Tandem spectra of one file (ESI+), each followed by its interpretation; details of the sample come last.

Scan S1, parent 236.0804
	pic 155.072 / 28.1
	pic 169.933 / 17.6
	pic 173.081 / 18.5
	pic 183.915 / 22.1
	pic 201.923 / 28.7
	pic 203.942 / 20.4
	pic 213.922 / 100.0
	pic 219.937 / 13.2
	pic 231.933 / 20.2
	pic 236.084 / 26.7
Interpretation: Not annotated. RT 2.1 min.

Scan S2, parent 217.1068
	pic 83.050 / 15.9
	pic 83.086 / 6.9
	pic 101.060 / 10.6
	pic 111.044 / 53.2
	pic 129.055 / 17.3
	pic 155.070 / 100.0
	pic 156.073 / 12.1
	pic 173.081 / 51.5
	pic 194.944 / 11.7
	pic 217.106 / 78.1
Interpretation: The ion is C10H17O5+. Estimated probability 0.99. RT 2.7 min.
Peak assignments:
- 83.050 C5H7O+
- 83.086 C6H11+
- 101.060 C5H9O2+
- 111.044 C6H7O2+
- 129.055 C6H9O3+ (C4H8O2 lost)
- 155.070 C8H11O3+ (C2H6O2 lost)
- 173.081 C8H13O4+ (C2H4O lost)
- 217.106 precursor

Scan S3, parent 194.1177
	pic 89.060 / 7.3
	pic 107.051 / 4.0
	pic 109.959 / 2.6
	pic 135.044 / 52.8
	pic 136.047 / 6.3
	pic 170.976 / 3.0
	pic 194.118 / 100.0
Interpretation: The ion is C11H16NO2+. Estimated probability 0.99. RT 2.6 min.
Peak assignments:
- 107.051 C7H7O+ (C4H9NO lost)
- 135.044 C8H7O2+ (C3H9N lost)
- 194.118 precursor

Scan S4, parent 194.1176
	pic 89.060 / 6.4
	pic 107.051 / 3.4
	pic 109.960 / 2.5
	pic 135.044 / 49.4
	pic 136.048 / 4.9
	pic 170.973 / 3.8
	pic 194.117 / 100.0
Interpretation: The ion is C11H16NO2+. Estimated probability 0.99. RT 2.5 min.
Peak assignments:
- 107.051 C7H7O+ (C4H9NO lost)
- 135.044 C8H7O2+ (C3H9N lost)
- 194.117 precursor

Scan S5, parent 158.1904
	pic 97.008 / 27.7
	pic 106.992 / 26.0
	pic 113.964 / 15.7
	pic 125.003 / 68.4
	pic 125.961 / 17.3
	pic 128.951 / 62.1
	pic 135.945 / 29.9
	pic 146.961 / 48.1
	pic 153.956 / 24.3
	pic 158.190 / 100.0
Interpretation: No annotation. RT 2.6 min.

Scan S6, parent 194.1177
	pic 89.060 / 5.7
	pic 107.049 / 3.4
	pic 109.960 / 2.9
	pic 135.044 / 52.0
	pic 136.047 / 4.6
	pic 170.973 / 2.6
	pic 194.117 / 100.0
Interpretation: The ion is C11H16NO2+. Estimated probability 0.99. RT 2.8 min.
Peak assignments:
- 107.049 C7H7O+ (C4H9NO lost)
- 135.044 C8H7O2+ (C3H9N lost)
- 194.117 precursor

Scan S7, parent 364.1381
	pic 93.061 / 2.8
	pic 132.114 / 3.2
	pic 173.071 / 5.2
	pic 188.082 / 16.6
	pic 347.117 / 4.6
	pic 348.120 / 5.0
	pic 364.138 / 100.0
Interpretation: Unknown. RT 3.0 min.

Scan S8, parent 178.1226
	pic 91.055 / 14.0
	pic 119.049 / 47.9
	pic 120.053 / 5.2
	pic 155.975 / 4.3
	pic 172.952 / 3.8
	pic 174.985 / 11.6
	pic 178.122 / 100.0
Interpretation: The ion is C11H16NO+. Estimated probability 1.00. RT 2.3 min.
Peak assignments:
- 91.055 C7H7+ (C4H9NO lost)
- 119.049 C8H7O+ (C3H9N lost)
- 178.122 precursor

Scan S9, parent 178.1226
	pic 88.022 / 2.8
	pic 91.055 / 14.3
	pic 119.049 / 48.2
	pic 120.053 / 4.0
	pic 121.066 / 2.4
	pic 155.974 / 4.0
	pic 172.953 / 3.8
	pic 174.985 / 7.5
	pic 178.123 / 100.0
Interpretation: The ion is C11H16NO+. Estimated probability 1.00. RT 2.8 min.
Peak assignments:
- 91.055 C7H7+ (C4H9NO lost)
- 119.049 C8H7O+ (C3H9N lost)
- 121.066 C8H9O+ (C3H7N lost)
- 178.123 precursor

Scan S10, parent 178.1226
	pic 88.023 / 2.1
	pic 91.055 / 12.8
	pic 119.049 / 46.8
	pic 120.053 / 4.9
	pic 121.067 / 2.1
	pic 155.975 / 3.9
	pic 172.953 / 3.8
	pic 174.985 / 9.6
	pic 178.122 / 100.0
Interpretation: The ion is C11H16NO+. Estimated probability 1.00. RT 2.6 min.
Peak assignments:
- 91.055 C7H7+ (C4H9NO lost)
- 119.049 C8H7O+ (C3H9N lost)
- 121.067 C8H9O+ (C3H7N lost)
- 178.122 precursor

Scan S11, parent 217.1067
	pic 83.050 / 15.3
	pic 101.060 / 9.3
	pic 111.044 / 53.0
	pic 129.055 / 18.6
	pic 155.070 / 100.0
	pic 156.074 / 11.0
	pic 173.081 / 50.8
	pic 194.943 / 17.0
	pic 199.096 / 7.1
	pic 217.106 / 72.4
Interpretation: The ion is C10H17O5+. Estimated probability 0.99. RT 2.3 min.
Peak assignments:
- 83.050 C5H7O+
- 101.060 C5H9O2+
- 111.044 C6H7O2+
- 129.055 C6H9O3+ (C4H8O2 lost)
- 155.070 C8H11O3+ (C2H6O2 lost)
- 173.081 C8H13O4+ (C2H4O lost)
- 199.096 C10H15O4+ (H2O lost)
- 217.106 precursor

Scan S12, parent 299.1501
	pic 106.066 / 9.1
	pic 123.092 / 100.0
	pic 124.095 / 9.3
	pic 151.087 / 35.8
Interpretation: Level 4: C16H19N4O2+. RT 2.3 min.
Peak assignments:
- 106.066 C7H8N+
- 123.092 C7H11N2+
- 151.087 C8H11N2O+

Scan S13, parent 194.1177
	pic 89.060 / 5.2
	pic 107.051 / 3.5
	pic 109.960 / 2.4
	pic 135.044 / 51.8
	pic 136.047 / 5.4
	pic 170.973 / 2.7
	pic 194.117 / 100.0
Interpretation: The ion is C11H16NO2+. Estimated probability 0.99. RT 2.9 min.
Peak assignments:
- 107.051 C7H7O+ (C4H9NO lost)
- 135.044 C8H7O2+ (C3H9N lost)
- 194.117 precursor

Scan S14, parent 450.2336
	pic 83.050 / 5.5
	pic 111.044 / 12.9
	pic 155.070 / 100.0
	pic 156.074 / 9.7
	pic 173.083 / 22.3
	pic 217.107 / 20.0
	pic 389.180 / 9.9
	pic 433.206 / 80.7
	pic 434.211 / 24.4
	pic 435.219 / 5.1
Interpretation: The ion is C20H36NO10+. Likely class: Carboxylic acids and derivatives. Estimated probability 0.99. RT 2.8 min.
Peak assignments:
- 83.050 C5H7O+
- 111.044 C6H7O2+
- 155.070 C8H11O3+
- 217.107 C10H17O5+
- 389.180 C18H29O9+ (C2H7NO lost)
- 433.206 C20H33O10+ (NH3 lost)

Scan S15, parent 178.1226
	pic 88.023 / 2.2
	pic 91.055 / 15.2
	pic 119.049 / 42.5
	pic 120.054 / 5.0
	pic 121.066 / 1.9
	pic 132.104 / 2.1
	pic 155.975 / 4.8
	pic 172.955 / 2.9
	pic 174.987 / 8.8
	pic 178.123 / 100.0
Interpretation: The ion is C11H16NO+. Estimated probability 1.00. RT 2.5 min.
Peak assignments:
- 91.055 C7H7+ (C4H9NO lost)
- 119.049 C8H7O+ (C3H9N lost)
- 121.066 C8H9O+ (C3H7N lost)
- 178.123 precursor

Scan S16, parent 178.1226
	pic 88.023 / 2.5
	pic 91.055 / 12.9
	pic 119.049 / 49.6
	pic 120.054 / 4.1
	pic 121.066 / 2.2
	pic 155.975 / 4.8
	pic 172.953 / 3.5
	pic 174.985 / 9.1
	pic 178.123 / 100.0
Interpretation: The ion is C11H16NO+. Estimated probability 1.00. RT 2.4 min.
Peak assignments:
- 91.055 C7H7+ (C4H9NO lost)
- 119.049 C8H7O+ (C3H9N lost)
- 121.066 C8H9O+ (C3H7N lost)
- 178.123 precursor

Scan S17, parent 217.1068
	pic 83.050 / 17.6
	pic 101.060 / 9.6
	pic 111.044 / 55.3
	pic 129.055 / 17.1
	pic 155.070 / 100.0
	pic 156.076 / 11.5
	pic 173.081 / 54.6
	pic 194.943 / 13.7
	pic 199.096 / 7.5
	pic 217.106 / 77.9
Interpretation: The ion is C10H17O5+. Estimated probability 0.99. RT 2.6 min.
Peak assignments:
- 83.050 C5H7O+
- 101.060 C5H9O2+
- 111.044 C6H7O2+
- 129.055 C6H9O3+ (C4H8O2 lost)
- 155.070 C8H11O3+ (C2H6O2 lost)
- 173.081 C8H13O4+ (C2H4O lost)
- 199.096 C10H15O4+ (H2O lost)
- 217.106 precursor

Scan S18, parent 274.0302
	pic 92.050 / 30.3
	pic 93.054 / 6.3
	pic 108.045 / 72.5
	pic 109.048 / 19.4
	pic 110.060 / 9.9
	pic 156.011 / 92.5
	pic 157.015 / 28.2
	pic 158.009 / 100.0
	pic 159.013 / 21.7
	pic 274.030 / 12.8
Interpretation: No annotation. RT 2.2 min.

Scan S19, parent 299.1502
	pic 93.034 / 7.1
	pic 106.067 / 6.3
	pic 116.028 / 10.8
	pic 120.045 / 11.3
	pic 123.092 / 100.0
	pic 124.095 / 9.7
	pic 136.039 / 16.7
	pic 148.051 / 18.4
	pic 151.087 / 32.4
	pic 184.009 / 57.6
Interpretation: Unassigned. RT 2.5 min.

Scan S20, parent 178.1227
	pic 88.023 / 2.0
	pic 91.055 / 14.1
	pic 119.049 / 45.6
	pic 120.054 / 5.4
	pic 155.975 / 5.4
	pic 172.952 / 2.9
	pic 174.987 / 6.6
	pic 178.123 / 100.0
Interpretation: The ion is C11H16NO+. Estimated probability 1.00. RT 2.9 min.
Peak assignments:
- 91.055 C7H7+ (C4H9NO lost)
- 119.049 C8H7O+ (C3H9N lost)
- 178.123 precursor

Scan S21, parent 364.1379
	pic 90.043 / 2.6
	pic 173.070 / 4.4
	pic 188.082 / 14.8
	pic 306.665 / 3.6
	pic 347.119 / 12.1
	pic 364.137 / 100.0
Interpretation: Unknown. RT 2.9 min.

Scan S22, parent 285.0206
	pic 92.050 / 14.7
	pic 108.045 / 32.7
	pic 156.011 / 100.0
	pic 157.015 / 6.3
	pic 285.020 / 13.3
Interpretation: [M+H]+, C10H9ClN4O2S, Nc1ccc(S(=O)(=O)Nc2ccc(Cl)nn2)cc1, Sulfachloropyridazine [level 2] The spectrum does not separate it from Sulfaclozine (Nc1ccc(S(=O)(=O)Nc2cncc(Cl)n2)cc1). RT 2.6 min.
Peak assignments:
- 92.050 C6H6N+
- 108.045 C6H6NO+
- 156.011 C6H6NO2S+
- 285.020 precursor

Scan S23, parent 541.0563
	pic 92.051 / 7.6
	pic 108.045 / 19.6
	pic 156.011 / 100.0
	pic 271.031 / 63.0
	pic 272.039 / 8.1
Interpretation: No annotation. RT 2.2 min.

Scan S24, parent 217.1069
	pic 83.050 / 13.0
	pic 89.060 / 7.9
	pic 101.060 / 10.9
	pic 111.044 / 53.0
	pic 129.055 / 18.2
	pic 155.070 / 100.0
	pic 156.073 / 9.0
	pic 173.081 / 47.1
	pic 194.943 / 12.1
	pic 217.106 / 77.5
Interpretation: The ion is C10H17O5+. Estimated probability 0.99. RT 2.8 min.
Peak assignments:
- 83.050 C5H7O+
- 89.060 C4H9O2+
- 101.060 C5H9O2+
- 111.044 C6H7O2+
- 129.055 C6H9O3+ (C4H8O2 lost)
- 155.070 C8H11O3+ (C2H6O2 lost)
- 173.081 C8H13O4+ (C2H4O lost)
- 217.106 precursor

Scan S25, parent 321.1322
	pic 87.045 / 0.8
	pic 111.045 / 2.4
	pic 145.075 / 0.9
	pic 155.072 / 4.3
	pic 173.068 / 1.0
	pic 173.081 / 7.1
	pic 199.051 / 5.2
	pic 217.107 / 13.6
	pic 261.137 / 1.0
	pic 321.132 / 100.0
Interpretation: Not annotated. RT 2.4 min.

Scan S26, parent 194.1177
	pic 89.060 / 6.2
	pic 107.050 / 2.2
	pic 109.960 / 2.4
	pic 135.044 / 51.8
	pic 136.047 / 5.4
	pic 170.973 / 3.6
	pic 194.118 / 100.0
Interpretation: The ion is C11H16NO2+. Estimated probability 0.99. RT 2.7 min.
Peak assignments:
- 107.050 C7H7O+ (C4H9NO lost)
- 135.044 C8H7O2+ (C3H9N lost)
- 194.118 precursor

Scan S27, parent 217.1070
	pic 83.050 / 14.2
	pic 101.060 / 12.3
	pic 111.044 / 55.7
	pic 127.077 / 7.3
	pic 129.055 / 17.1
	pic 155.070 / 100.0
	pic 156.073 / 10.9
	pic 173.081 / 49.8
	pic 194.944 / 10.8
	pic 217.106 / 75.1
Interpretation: The ion is C10H17O5+. Estimated probability 0.99. RT 2.9 min.
Peak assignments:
- 83.050 C5H7O+
- 101.060 C5H9O2+
- 111.044 C6H7O2+
- 127.077 C7H11O2+ (C3H6O3 lost)
- 129.055 C6H9O3+ (C4H8O2 lost)
- 155.070 C8H11O3+ (C2H6O2 lost)
- 173.081 C8H13O4+ (C2H4O lost)
- 217.106 precursor

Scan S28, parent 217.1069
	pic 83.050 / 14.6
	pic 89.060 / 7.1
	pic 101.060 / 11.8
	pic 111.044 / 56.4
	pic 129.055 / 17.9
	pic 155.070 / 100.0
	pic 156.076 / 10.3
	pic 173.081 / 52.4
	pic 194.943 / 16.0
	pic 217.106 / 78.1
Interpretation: The ion is C10H17O5+. Estimated probability 0.99. RT 2.4 min.
Peak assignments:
- 83.050 C5H7O+
- 89.060 C4H9O2+
- 101.060 C5H9O2+
- 111.044 C6H7O2+
- 129.055 C6H9O3+ (C4H8O2 lost)
- 155.070 C8H11O3+ (C2H6O2 lost)
- 173.081 C8H13O4+ (C2H4O lost)
- 217.106 precursor

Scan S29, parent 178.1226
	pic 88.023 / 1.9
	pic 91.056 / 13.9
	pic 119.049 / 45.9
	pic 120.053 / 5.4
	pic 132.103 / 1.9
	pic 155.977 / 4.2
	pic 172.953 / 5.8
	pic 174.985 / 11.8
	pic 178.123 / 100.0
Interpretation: The ion is C11H16NO+. Estimated probability 1.00. RT 2.0 min.
Peak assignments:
- 91.056 C7H7+ (C4H9NO lost)
- 119.049 C8H7O+ (C3H9N lost)
- 178.123 precursor

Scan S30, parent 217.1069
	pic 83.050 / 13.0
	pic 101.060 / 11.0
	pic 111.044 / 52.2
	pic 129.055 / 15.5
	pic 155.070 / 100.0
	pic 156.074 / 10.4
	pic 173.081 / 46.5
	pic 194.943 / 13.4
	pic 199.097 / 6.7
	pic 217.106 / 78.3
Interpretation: The ion is C10H17O5+. Estimated probability 0.99. RT 2.5 min.
Peak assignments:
- 83.050 C5H7O+
- 101.060 C5H9O2+
- 111.044 C6H7O2+
- 129.055 C6H9O3+ (C4H8O2 lost)
- 155.070 C8H11O3+ (C2H6O2 lost)
- 173.081 C8H13O4+ (C2H4O lost)
- 199.097 C10H15O4+ (H2O lost)
- 217.106 precursor

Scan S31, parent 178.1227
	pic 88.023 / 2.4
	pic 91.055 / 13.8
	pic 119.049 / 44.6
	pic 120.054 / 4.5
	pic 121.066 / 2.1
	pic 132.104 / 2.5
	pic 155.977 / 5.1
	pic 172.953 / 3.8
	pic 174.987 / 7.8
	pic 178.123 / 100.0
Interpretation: The ion is C11H16NO+. Estimated probability 1.00. RT 2.7 min.
Peak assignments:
- 91.055 C7H7+ (C4H9NO lost)
- 119.049 C8H7O+ (C3H9N lost)
- 121.066 C8H9O+ (C3H7N lost)
- 178.123 precursor

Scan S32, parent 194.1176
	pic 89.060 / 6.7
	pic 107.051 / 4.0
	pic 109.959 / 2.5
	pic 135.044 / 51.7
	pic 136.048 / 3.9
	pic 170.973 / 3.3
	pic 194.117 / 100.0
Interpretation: The ion is C11H16NO2+. Estimated probability 0.99. RT 2.3 min.
Peak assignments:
- 107.051 C7H7O+ (C4H9NO lost)
- 135.044 C8H7O2+ (C3H9N lost)
- 194.117 precursor

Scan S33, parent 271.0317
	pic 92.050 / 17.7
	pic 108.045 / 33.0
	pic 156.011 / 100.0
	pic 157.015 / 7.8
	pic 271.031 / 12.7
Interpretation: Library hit: sulfamethizole; C9H10N4O2S2; [M+H]+; Cc1nnc(NS(=O)(=O)c2ccc(N)cc2)s1. Regioisomers cannot be ruled out by MS2. RT 2.2 min.
Peak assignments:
- 92.050 C6H6N+ from *c1ccc(N)cc1
- 108.045 C6H6NO+
- 156.011 C6H6NO2S+ from *S(=O)(=O)c1ccc(N)cc1
- 271.031 precursor

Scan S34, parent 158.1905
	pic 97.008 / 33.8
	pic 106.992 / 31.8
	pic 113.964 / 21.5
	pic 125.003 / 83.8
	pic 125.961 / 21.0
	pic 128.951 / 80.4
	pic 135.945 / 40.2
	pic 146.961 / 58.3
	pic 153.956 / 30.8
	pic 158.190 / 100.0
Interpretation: Unknown. RT 2.9 min.

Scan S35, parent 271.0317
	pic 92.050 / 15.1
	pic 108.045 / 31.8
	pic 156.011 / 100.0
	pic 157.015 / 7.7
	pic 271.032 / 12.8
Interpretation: sulfamethizole, C9H10N4O2S2, [M+H]+, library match (level 2). SMILES Cc1nnc(NS(=O)(=O)c2ccc(N)cc2)s1 Regioisomers cannot be ruled out by MS2. RT 2.3 min.
Peak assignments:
- 92.050 C6H6N+ from *c1ccc(N)cc1
- 108.045 C6H6NO+
- 156.011 C6H6NO2S+ from *S(=O)(=O)c1ccc(N)cc1
- 271.032 precursor

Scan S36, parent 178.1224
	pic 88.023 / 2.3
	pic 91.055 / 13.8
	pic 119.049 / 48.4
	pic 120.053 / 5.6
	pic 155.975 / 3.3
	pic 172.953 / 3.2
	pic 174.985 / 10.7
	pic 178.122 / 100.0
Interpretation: The ion is C11H16NO+. Estimated probability 1.00. RT 2.2 min.
Peak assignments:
- 91.055 C7H7+ (C4H9NO lost)
- 119.049 C8H7O+ (C3H9N lost)
- 178.122 precursor

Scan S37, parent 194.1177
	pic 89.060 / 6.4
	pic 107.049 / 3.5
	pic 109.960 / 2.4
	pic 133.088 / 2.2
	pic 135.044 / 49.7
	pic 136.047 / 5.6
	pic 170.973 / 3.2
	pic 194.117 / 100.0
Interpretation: The ion is C11H16NO2+. Estimated probability 0.99. RT 2.4 min.
Peak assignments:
- 107.049 C7H7O+ (C4H9NO lost)
- 135.044 C8H7O2+ (C3H9N lost)
- 194.117 precursor

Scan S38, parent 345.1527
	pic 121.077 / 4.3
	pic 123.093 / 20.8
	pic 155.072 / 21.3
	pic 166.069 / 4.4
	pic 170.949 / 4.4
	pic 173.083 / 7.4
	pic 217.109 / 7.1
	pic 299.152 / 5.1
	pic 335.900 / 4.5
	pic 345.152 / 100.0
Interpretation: Unassigned. RT 2.3 min.

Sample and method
Instrument: Q Exactive
Preparation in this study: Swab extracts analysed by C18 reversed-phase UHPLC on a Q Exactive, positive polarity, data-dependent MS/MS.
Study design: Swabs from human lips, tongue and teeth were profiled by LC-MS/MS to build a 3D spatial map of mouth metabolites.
Method: C18 RP-UHPLC, Q Exactive, positive mode
Run type: standard
Project: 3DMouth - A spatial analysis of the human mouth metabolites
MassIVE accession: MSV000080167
